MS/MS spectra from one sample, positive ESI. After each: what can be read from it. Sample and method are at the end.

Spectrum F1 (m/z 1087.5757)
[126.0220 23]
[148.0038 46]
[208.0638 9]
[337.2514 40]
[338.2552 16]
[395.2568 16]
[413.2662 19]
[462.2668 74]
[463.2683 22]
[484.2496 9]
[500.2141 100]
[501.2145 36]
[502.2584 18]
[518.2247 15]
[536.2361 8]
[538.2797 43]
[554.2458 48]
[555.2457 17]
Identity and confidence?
No annotation. Eluted at 3.6 min.

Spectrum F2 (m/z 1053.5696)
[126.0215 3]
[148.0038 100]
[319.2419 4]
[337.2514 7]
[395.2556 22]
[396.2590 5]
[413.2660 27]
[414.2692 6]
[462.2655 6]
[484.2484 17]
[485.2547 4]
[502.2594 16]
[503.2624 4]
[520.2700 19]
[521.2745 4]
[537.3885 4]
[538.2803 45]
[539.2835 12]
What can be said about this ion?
The ion is C52H90N2NaO14S2+. Class: Steroids and steroid derivatives. Eluted at 3.5 min.
Chance of each structure for C26H45NO7S [2M+Na]+: Taurocholic acid, CC(CCC(=O)NCCS(=O)(=O)O)C1CCC2C3C(O)CC4CC(O)CCC4(C)C3CC(O)C12C 0.30 | taurohyocholic acid, CC(CCC(=O)NCCS(=O)(=O)O)C1CCC2C3C(O)C(O)C4CC(O)CCC4(C)C3CCC12C 0.06 | CC(CCC(=O)NCCS(=O)(=O)O)C1CCC2C3(O)CCC4CC(O)CCC4(C)C3CC(O)C12C 0.03 | none of these 0.61

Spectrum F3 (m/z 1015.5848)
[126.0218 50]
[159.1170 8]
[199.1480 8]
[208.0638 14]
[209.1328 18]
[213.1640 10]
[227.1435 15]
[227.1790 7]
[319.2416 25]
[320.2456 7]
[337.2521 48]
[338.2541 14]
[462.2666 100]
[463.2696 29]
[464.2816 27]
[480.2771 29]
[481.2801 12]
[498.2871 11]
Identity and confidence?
Unassigned. Eluted at 3.7 min.

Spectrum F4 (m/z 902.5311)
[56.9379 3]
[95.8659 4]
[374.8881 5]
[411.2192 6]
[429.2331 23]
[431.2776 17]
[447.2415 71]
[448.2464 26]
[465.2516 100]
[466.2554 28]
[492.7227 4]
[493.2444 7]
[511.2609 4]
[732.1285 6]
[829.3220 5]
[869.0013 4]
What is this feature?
No annotation. Eluted at 4.1 min.

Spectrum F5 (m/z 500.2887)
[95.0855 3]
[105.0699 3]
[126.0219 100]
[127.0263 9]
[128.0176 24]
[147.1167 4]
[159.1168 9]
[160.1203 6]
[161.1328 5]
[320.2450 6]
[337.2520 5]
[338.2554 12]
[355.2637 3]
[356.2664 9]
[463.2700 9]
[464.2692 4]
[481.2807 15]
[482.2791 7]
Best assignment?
Unknown. Eluted at 3.2 min.

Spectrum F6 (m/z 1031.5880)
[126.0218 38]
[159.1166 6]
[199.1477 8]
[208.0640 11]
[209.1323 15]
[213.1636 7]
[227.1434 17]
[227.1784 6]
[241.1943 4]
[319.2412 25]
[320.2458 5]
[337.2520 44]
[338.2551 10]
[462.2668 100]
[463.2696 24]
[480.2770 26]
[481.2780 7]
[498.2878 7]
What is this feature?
The ion is C52H91N2O14S2+. Class: Steroids and steroid derivatives. Eluted at 3.7 min.
Chance of each structure for C26H45NO7S [2M+H]+: taurohyocholic acid, CC(CCC(=O)NCCS(=O)(=O)O)C1CCC2C3C(O)C(O)C4CC(O)CCC4(C)C3CCC12C 0.30 | none of these 0.70
Annotated peaks: 126.0218 C2H8NO3S+ | 159.1166 C12H15+ | 199.1477 C15H19+ | 208.0640 C7H14NO4S+ | 213.1636 C16H21+ | 227.1434 C16H19O+ | 227.1784 C17H23+

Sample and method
Organism: Mus musculus
Acquired on: Q Exactive
Strain: C57BL/6N
Method: C18 UHPLC, Q Exactive, positive mode
Material: feces
Study: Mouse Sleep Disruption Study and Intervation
Tags: Sleep Disruption
